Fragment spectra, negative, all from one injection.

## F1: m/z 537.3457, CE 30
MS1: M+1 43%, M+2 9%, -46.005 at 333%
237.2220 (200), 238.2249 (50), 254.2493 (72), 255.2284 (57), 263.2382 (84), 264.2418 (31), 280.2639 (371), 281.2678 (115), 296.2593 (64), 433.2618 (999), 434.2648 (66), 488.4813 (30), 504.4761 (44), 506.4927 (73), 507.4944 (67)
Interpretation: Not annotated. RT 411 s.

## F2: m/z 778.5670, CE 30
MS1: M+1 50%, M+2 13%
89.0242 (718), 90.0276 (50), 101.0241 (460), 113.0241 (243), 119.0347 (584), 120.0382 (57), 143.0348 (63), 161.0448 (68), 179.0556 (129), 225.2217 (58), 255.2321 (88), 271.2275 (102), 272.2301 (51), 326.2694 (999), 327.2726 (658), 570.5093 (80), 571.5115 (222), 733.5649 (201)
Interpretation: Assigned ions: 326.2694 C19H36NO3-, 119.0347 C4H7O4-, 101.0241 C4H5O3-, 89.0242 C3H5O3-. Ion formula C41H80NO12-; adduct and structure open. Estimated probability 0.91. RT 405 s.

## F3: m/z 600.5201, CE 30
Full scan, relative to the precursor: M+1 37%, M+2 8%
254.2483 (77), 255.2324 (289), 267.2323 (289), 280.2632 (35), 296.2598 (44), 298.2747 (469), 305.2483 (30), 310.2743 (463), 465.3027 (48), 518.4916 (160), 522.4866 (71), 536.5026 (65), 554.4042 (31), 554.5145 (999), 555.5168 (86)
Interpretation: Peaks explained: 554.5145 C34H68NO4-, 310.2743 C19H36NO2-, 298.2747 C18H36NO2-. Ion formula C35H70NO6-; adduct and structure open. Estimated probability 1.00. RT 406 s.

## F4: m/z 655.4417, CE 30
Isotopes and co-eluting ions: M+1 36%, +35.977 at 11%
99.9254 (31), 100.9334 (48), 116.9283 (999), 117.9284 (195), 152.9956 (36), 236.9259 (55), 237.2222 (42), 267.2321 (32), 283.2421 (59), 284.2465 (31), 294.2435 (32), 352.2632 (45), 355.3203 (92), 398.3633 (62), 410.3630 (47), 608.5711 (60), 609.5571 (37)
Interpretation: No annotation. RT 411 s.

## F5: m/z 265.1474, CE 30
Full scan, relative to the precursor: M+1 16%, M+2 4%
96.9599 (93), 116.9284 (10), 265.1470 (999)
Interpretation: [M-H]- of C12H26O4S: Dodecyl sulfate, CCCCCCCCCCCCOS(=O)(=O)O, or an isomer much like it. Likely class: Organic sulfuric acids and derivatives. Estimated probability 0.91. RT 405 s.
Possible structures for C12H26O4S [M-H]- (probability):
Dodecyl sulfate, CCCCCCCCCCCCOS(=O)(=O)O 0.91
not listed 0.09

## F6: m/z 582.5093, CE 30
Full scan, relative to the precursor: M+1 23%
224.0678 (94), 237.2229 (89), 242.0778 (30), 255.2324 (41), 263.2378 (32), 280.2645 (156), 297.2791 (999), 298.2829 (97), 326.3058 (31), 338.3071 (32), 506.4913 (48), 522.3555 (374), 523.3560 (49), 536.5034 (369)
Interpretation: Peaks explained: 536.5034 C34H66NO3-, 297.2791 C19H37O2-, 280.2645 C18H34NO-, 255.2324 C16H31O2-. Ion formula C35H68NO5-; adduct and structure open. Likely class: Sphingolipids. Estimated probability 1.00. RT 405 s.

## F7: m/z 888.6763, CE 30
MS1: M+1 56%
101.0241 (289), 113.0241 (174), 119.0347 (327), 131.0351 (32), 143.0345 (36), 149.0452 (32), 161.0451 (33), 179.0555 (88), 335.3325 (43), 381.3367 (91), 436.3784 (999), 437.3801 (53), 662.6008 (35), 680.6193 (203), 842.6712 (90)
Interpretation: Main product ions: 436.3784 C27H50NO3-, 119.0347 C4H7O4-, 101.0241 C4H5O3-. Ion formula C49H94NO12-; adduct and structure open. Estimated probability 0.99. RT 411 s.

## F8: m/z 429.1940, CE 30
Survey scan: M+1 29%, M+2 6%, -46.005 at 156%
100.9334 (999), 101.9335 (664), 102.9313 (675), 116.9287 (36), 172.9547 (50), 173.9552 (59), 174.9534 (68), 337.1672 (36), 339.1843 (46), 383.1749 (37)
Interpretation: Unknown. RT 412 s.

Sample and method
Source: Mus musculus
Mass spectrometer: Thermo Orbitrap Exploris 120
Sample metadata: extract: 80% methanol-water; treatment: saline control (gavage); strain: C57BL/6J; material: ileal contents; time: 8 weeks; dose: 0 mg/kg
Data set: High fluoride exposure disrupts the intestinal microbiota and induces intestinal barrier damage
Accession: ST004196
